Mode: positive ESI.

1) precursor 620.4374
# trace [0-5%]
163.112 [C11H15O+]
# minor [5-25%]
233.190 [C16H25O+], 121.065 [C8H9O+], 87.045 [C4H7O2+], 74.097, 165.091 [C10H13O2+], 177.112 [C8H17O4+], 147.080 [C10H11O+], 219.191, 219.216
# major [25-60%]
133.086 [C6H13O3+], 277.216 [C18H29O2+]
# dominant [60-100%]
89.060 [C4H9O2+], 57.071 [C4H9+]
Annotation: Likely formula C32H58O10 ([M+NH4]+, ion C32H62NO10+). Observed at 303 s.
Possible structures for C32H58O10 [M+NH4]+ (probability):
- Igepal CA, CC(C)(C)CC(C)(C)c1ccc(OCCOCCOCCOCCOCCOCCOCCOCCOCCO)cc1, p=48%
- CCCCCCCCc1ccc(OCCOCCOCCOCCOCCOCCOCCOCCOCCO)cc1, p=10%
- other, p=42%

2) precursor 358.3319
# trace [0-5%]
272.295 [C17H38NO+]
# minor [5-25%]
88.076 [C4H10NO+], 74.097 [C4H12N+], 102.092 [C5H12NO+], 70.066 [C4H8N+], 57.071 [C4H9+]
# major [25-60%]
298.311 [C19H40NO+]
# dominant [60-100%]
87.045 [C4H7O2+], 358.332 [precursor]
Annotation: Ion formula probably C21H44NO3+. Observed at 303 s.
Possible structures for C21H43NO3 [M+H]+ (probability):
- CCCCCCCCCCCCCCCN(CCO)CCOC(C)=O (in silico), p=10%
- other, p=90%

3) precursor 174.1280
# trace [0-5%]
145.088 [C10H11N+•], 134.096 [C9H12N+], 158.096 [C11H12N+], 144.081 [C10H10N+], 92.901, 125.073, 106.065 [C7H8N+], 131.073
# minor [5-25%]
132.081 [C9H10N+], 118.065 [C8H8N+], 159.104 [C11H13N+•], 151.938
# major [25-60%]
146.097 [C10H12N+]
# dominant [60-100%]
174.128 [precursor]
Annotation: Ion formula C12H16N+; adduct and structure open. Observed at 304 s.

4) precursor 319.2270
# minor [5-25%]
109.102 [C8H13+], 273.222 [C19H29O+], 149.097 [C10H13O+], 81.071 [C6H9+], 191.143 [C13H19O+], 89.060, 219.050, 147.117 [C11H15+], 57.071 [C4H9+], 69.071 [C5H9+]
# major [25-60%]
255.211 [C19H27+], 147.081 [C10H11O+], 165.128 [C11H17O+]
# dominant [60-100%]
319.227 [precursor]
Annotation: Ion formula C20H31O3+; adduct and structure open. Observed at 304 s.

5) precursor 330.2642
# trace [0-5%]
60.045 [C2H6NO+], 81.070, 109.102
# minor [5-25%]
56.050 [C3H6N+], 57.071 [C4H9+], 71.086 [C5H11+], 106.050 [C3H8NO3+], 95.086 [C7H11+], 85.102 [C6H13+]
# major [25-60%]
74.061 [C3H8NO+], 102.055 [C4H8NO2+]
# dominant [60-100%]
120.066 [C4H10NO3+]
Annotation: Likely formula C18H35NO4 ([M+H]+, ion C18H36NO4+). Likely class: Carboxylic acids and derivatives. Observed at 305 s.

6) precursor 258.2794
# trace [0-5%]
240.233, 69.070, 80.948
# minor [5-25%]
121.065, 230.249 [C14H32NO+]
# major [25-60%]
85.102 [C6H13+]
# dominant [60-100%]
57.071 [C4H9+], 258.279 [precursor], 71.086 [C5H11+]
Annotation: Ion formula C16H36NO+; adduct and structure open. Observed at 306 s.

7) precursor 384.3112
# trace [0-5%]
218.139, 85.102, 95.086 [C7H11+], 69.071 [C5H9+], 218.113, 80.948, 130.050
# minor [5-25%]
74.097, 338.306 [C21H40NO2+], 113.096 [C7H13O+]
# major [25-60%]
132.102 [C6H14NO2+]
# dominant [60-100%]
86.097 [C5H12N+]
Annotation: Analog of FA 14:1 amide of leucine; mass difference +44.0262, +C2H4O. That gives C22H41NO4 ([M+H]+). Treat the relationship as a lead only. Observed at 307 s.

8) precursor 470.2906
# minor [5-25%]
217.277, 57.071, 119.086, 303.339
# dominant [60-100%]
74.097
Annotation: Unknown. Observed at 308 s.

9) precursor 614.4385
# trace [0-5%]
74.097 [C4H12N+], 89.060, 80.948, 584.883, 59.050, 133.086
# minor [5-25%]
245.186 [C12H25N2O3+], 240.232 [C15H30NO+], 370.258, 342.263, 132.102 [C6H14NO2+]
# major [25-60%]
102.055 [C4H8NO2+], 84.045 [C4H6NO+]
# dominant [60-100%]
86.097 [C5H12N+]
Annotation: Likely formula C32H59N3O8 ([M+H]+, ion C32H60N3O8+). Observed at 308 s.

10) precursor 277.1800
# trace [0-5%]
123.117 [C9H15+], 70.066, 193.100
# minor [5-25%]
57.071 [C4H9+], 179.107 [C11H15O2+], 235.144, 121.101 [C9H13+], 81.070 [C6H9+]
# major [25-60%]
277.181 [precursor]
# dominant [60-100%]
235.169 [C15H23O2+]
Annotation: Ion formula C17H25O3+; adduct and structure open. May be an in-source fragment. Observed at 309 s.

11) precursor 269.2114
# minor [5-25%]
135.117 [C10H15+]
# major [25-60%]
79.055 [C6H7+], 69.071 [C5H9+], 121.102 [C9H13+], 223.206 [C15H27O+], 67.055 [C5H7+], 97.065 [C6H9O+]
# dominant [60-100%]
71.086 [C5H11+], 57.071 [C4H9+], 155.143 [C10H19O+], 85.102 [C6H13+], 95.086 [C7H11+], 81.070 [C6H9+], 251.201 [C16H27O2+]
Annotation: Ion formula C16H29O3+; adduct and structure open. Observed at 309 s.

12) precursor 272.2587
# trace [0-5%]
220.748, 69.071 [C5H9+], 55.055 [C4H7+], 86.060 [C4H8NO+], 244.292
# minor [5-25%]
85.102 [C6H13+]
# major [25-60%]
72.045 [C3H6NO+], 71.086 [C5H11+], 90.055 [C3H8NO2+], 254.248 [C16H32NO+]
# dominant [60-100%]
272.258 [precursor], 62.061 [C2H8NO+], 57.071 [C4H9+], 244.264 [C15H34NO+]
Annotation: Level 3: NAE 14:0 | C16H33NO2 | [M+H]+. Branching and the place of the chain on the backbone are not determined. Observed at 310 s.

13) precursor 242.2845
# trace [0-5%]
69.071
# minor [5-25%]
152.058, 215.118, 187.123
# major [25-60%]
85.102 [C6H13+]
# dominant [60-100%]
57.071 [C4H9+], 242.284 [precursor], 71.086 [C5H11+]
Annotation: Ion formula C16H36N+; adduct and structure open. Likely class: Organonitrogen compounds. Observed at 314 s.

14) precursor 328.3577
# trace [0-5%]
272.329, 74.097 [C4H12N+], 240.270
# minor [5-25%]
62.061 [C2H8NO+], 57.071 [C4H9+], 71.086 [C5H11+], 254.285 [C17H36N+], 85.102 [C6H13+], 118.123 [C6H16NO+]
# major [25-60%]
272.295 [C17H38NO+]
# dominant [60-100%]
328.357 [precursor]
Annotation: Likely formula C21H45NO ([M+H]+, ion C21H46NO+). Likely class: Organonitrogen compounds. Observed at 314 s.

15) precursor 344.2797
# trace [0-5%]
81.070 [C6H9+]
# minor [5-25%]
88.040 [C3H6NO2+], 57.071 [C4H9+], 71.086 [C5H11+], 95.086 [C7H11+], 85.102 [C6H13+]
# major [25-60%]
60.045 [C2H6NO+]
# dominant [60-100%]
106.050 [C3H8NO3+]
Annotation: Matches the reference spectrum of Ser-C16:0. Formula C19H37NO4, ion [M+H]+, structure OCC(NC(=O)CCCCCCCCCCCCCCC)C(=O)O. The spectrum does not place double bonds or branches. Observed at 316 s.

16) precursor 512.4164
# minor [5-25%]
177.112 [C8H17O4+], 327.202 [C14H31O8+]
# major [25-60%]
133.086 [C6H13O3+]
# dominant [60-100%]
89.060 [C4H9O2+]
Annotation: Likely formula C26H54O8 ([M+NH4]+, ion C26H58NO8+). Likely class: Organooxygen compounds. Observed at 317 s.
Possible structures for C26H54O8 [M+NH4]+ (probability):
- Dodecylheptaglycol, CCCCCCCCCCCCOCCOCCOCCOCCOCCOCCOCCO, p=30%
- CCCCCCCCCCC(C)OCCOCCOCCOCCOCCOCCOCCO (in silico), p=5%
- other, p=65%

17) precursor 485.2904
# minor [5-25%]
91.055 [C7H7+], 147.081 [C10H11O+]
# major [25-60%]
105.070 [C8H9+]
# dominant [60-100%]
133.101 [C10H13+]
Annotation: C29H40O6, [M+H]+: CCCc1ccc(C2OC(C(O)CO)C3OC(c4ccc(CCC)cc4)OC(CCC)C3O2)cc1 or an isomer (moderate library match). Observed at 318 s.

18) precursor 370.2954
# trace [0-5%]
81.071 [C6H9+], 159.068, 67.055 [C5H7+], 121.101
# minor [5-25%]
88.040 [C3H6NO2+], 74.097 [C4H12N+], 142.159 [C9H20N+], 158.060, 69.071 [C5H9+], 83.086 [C6H11+], 95.086 [C7H11+], 100.112 [C6H14N+]
# major [25-60%]
60.045 [C2H6NO+]
# dominant [60-100%]
106.050 [C3H8NO3+]
Annotation: Ion formula C21H40NO4+; adduct and structure open. Likely class: Carboxylic acids and derivatives. Observed at 320 s.

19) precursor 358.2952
# trace [0-5%]
85.102 [C6H13+], 81.071 [C6H9+]
# minor [5-25%]
56.050 [C3H6N+], 106.050, 57.071 [C4H9+], 71.086 [C5H11+], 60.045, 95.086 [C7H11+]
# major [25-60%]
74.061 [C3H8NO+], 102.055 [C4H8NO2+]
# dominant [60-100%]
120.066 [C4H10NO3+]
Annotation: [M+H]+, C20H39NO4, CCCCCCCCCCCCCCCC(=O)NC(C(=O)O)C(C)O, Thr-C16:0 [level 2] Could also be CCCCCCCCCCCCCCCC(=O)NC(CCO)C(=O)O. Observed at 321 s.

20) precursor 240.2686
# trace [0-5%]
85.102 [C6H13+], 58.066 [C3H8N+], 111.117 [C8H15+], 60.065, 93.055, 221.827
# minor [5-25%]
69.071 [C5H9+], 83.086 [C6H11+], 55.055 [C4H7+], 97.102 [C7H13+], 57.071 [C4H9+], 71.086 [C5H11+]
# dominant [60-100%]
240.269 [precursor]
Annotation: Ion formula C16H34N+; adduct and structure open. Observed at 321 s.

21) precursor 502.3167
# minor [5-25%]
171.102 [C9H15O3+], 85.065 [C5H9O+], 111.081 [C7H11O+], 153.091 [C9H13O2+], 91.055 [C7H7+], 57.071 [C4H9+], 189.112 [C9H17O4+], 127.076 [C7H11O2+], 109.065 [C7H9O+], 81.071 [C6H9+], 69.071 [C5H9+], 69.034 [C4H5O+]
# major [25-60%]
149.096 [C10H13O+]
# dominant [60-100%]
133.101 [C10H13+]
Annotation: Ion formula C29H44NO6+; adduct and structure open. Observed at 322 s.

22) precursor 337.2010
# minor [5-25%]
133.101 [C10H13+], 79.055 [C6H7+], 153.091 [C9H13O2+], 57.071 [C4H9+], 109.065 [C7H9O+], 69.071 [C5H9+], 55.055 [C4H7+], 69.034 [C4H5O+], 127.076 [C7H11O2+], 67.055 [C5H7+]
# major [25-60%]
111.081 [C7H11O+], 81.071 [C6H9+], 85.065 [C5H9O+]
# dominant [60-100%]
149.096 [C10H13O+]
Annotation: Likely formula C19H28O5 ([M+H]+, ion C19H29O5+). Observed at 322 s.

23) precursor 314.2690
# trace [0-5%]
80.949, 97.102 [C7H13+]
# minor [5-25%]
71.086 [C5H11+], 95.086 [C7H11+], 146.060, 85.102 [C6H13+], 81.070 [C6H9+], 109.102 [C8H13+], 83.086 [C6H11+], 67.055 [C5H7+], 69.071 [C5H9+]
# major [25-60%]
57.071 [C4H9+]
# dominant [60-100%]
76.040 [C2H6NO2+]
Annotation: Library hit: N-palmitoylglycine; C18H35NO3; [M+H]+; CCCCCCCCCCCCCCCC(=O)NCC(=O)O. Chain isomers are possible. Compound class: Organic acids and derivatives / Carboxylic acids and derivatives. Observed at 323 s.

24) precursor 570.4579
# trace [0-5%]
371.228 [C16H35O9+], 87.045 [C4H7O2+]
# minor [5-25%]
177.112 [C8H17O4+]
# major [25-60%]
133.086 [C6H13O3+]
# dominant [60-100%]
89.060 [C4H9O2+]
Annotation: Likely formula C29H60O9 ([M+NH4]+, ion C29H64NO9+). Observed at 324 s.
Possible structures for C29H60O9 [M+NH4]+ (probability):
- CCCCCCCCCCCC(C)OCCOCCOCCOCCOCCOCCOCCOCCO, p=26%
- CCCCCCCCCCCCCOCCOCCOCCOCCOCCOCCOCCOCCO, p=14%
- CCCCCCCCCCC(CC)OCCOCCOCCOCCOCCOCCOCCOCCO (in silico), p=4%
- CCCCCCC(CCCCCC)OCCOCCOCCOCCOCCOCCOCCOCCO (in silico), p=3%
- other, p=53%

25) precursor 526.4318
# trace [0-5%]
87.045
# minor [5-25%]
177.112, 327.201 [C14H31O8+]
# major [25-60%]
133.086
# dominant [60-100%]
89.060
Annotation: Likely formula C27H56O8 ([M+NH4]+, ion C27H60NO8+). Likely class: Organooxygen compounds. Observed at 325 s.
Possible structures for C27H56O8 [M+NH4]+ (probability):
- CCCCCCCCCCCCCOCCOCCOCCOCCOCCOCCOCCO, p=19%
- CCCCCCCCCCCC(C)OCCOCCOCCOCCOCCOCCOCCO (in silico), p=10%
- other, p=71%

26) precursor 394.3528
# trace [0-5%]
57.071, 71.086
# minor [5-25%]
107.071 [C4H11O3+], 151.097 [C6H15O4+], 177.112
# major [25-60%]
195.123 [C8H19O5+], 133.086
# dominant [60-100%]
89.060
Annotation: Likely formula C21H44O5 ([M+NH4]+, ion C21H48NO5+). Likely class: Organooxygen compounds. Observed at 327 s.
Possible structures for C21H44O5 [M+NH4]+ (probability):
- 2-[2-[2-(2-tridecoxyethoxy)ethoxy]ethoxy]ethanol, CCCCCCCCCCCCCOCCOCCOCCOCCO, p=13%
- 2-[2-[2-(2-tridecan-7-yloxyethoxy)ethoxy]ethoxy]ethanol, CCCCCCC(CCCCCC)OCCOCCOCCOCCO, p=6%
- CCCCCCCCCCCC(C)OCCOCCOCCOCCO (in silico), p=4%
- other, p=77%

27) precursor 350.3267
# minor [5-25%]
96.079, 133.086, 57.070 [C4H9+], 303.324, 71.086 [C5H11+], 252.240, 172.945
# major [25-60%]
74.097, 151.097 [C6H15O4+], 132.055
# dominant [60-100%]
89.060
Annotation: Ion formula C19H44NO4+; adduct and structure open. Likely class: Organooxygen compounds. Observed at 328 s.

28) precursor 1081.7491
# minor [5-25%]
199.181 [C11H23N2O+], 324.218 [C18H30NO4+], 201.124 [C9H17N2O3+], 685.450, 84.045 [C4H6NO+], 342.234, 441.271, 328.187 [C15H26N3O5+], 455.312 [C24H43N2O6+], 102.055 [C4H8NO2+], 568.395, 229.118 [C10H17N2O4+]
# major [25-60%]
227.176 [C12H23N2O2+]
# dominant [60-100%]
86.097 [C5H12N+]
Annotation: Likely formula C55H97N7O13 ([M+NH4]+, ion C55H101N8O13+). Likely class: Peptidomimetics. Observed at 328 s.

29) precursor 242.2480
# trace [0-5%]
60.045 [C2H6NO+]
# minor [5-25%]
71.086 [C5H11+], 85.102 [C6H13+]
# major [25-60%]
57.071 [C4H9+]
# dominant [60-100%]
242.248 [precursor]
Annotation: Ion formula C15H32NO+; adduct and structure open. Observed at 328 s.

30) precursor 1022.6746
# minor [5-25%]
199.181 [C11H23N2O+], 84.045 [C4H6NO+], 227.176 [C12H23N2O2+], 201.123 [C9H17N2O3+], 102.055 [C4H8NO2+], 338.233 [C19H32NO4+], 356.243 [C19H34NO5+], 72.081 [C4H10N+], 229.118 [C10H17N2O4+], 328.188, 441.271, 469.328 [C25H45N2O6+], 185.165 [C10H21N2O+]
# dominant [60-100%]
86.097 [C5H12N+]
Annotation: Likely formula C52H91N7O13 ([M+H]+, ion C52H92N7O13+). Likely class: Peptidomimetics. Observed at 331 s.
Possible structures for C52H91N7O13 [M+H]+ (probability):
- CC(C)CCCCCCCCCC1CC(=O)NC(CCC(=O)O)C(=O)NC(CC(C)C)C(=O)NC(CC(C)C)C(=O)NC(C(C)C)C(=O)NC(CC(=O)O)C(=O)NC(CC(C)C)C(=O)NC(C(C)C)C(=O)O1, p=44%
- CCC(C)CCCCCCCCC1CC(=O)NC(CCC(=O)O)C(=O)NC(CC(C)C)C(=O)NC(CC(C)C)C(=O)NC(C(C)C)C(=O)NC(CC(=O)O)C(=O)NC(CC(C)C)C(=O)NC(C(C)C)C(=O)O1, p=12%
- CCCCCCCCCCCCCC1OC(=O)C(CC(C)C)NC(=O)C(CC(C)C)NC(=O)C(CC(=O)O)NC(=O)C(C(C)C)NC(=O)C(CC(C)C)NC(=O)C(C(C)C)NC(=O)C(CCC(=O)O)NC1=O, p=4%
- other, p=40%

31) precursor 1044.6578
# trace [0-5%]
558.389
# minor [5-25%]
481.264, 320.231 [C16H31N3NaO2+], 728.494, 594.348, 657.457, 707.432, 931.573 [C46H80N6NaO12+], 818.489, 463.253, 800.479, 365.253
# major [25-60%]
391.268
# dominant [60-100%]
1044.657 [precursor]
Annotation: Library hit: Surfactin B; C52H91N7O13; [M+Na]+; CC(C)CCCCCCCCC1CC(=O)NC(CCC(=O)O)C(=O)NC(CC(C)C)C(=O)NC(CC(C)C)C(=O)NC(C(C)C)C(=O)NC(CC(=O)O)C(=O)NC(CC(C)C)C(=O)NC(CC(C)C)C(=O)O1. Chain, branch and double-bond positions are not determined. Belongs to Organic acids and derivatives / Peptidomimetics. Observed at 331 s.

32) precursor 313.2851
# trace [0-5%]
303.319, 95.086, 85.040, 74.061, 103.051, 267.286
# minor [5-25%]
71.025 [C2H3N2O+], 185.030, 171.015
# major [25-60%]
71.086 [C5H11+], 85.102 [C6H13+]
# dominant [60-100%]
89.035 [C2H5N2O2+], 57.071 [C4H9+], 313.285 [precursor]
Annotation: Likely formula C18H36N2O2 ([M+H]+, ion C18H37N2O2+). Observed at 331 s.

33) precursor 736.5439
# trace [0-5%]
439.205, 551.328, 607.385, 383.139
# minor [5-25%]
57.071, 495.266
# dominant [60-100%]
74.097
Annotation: No confident match or formula. Observed at 331 s.

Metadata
Organism: Bacillus subtilis
Treatment: untreated control
Title: ChemProp2-Xenobiotic Metabolism
Tags: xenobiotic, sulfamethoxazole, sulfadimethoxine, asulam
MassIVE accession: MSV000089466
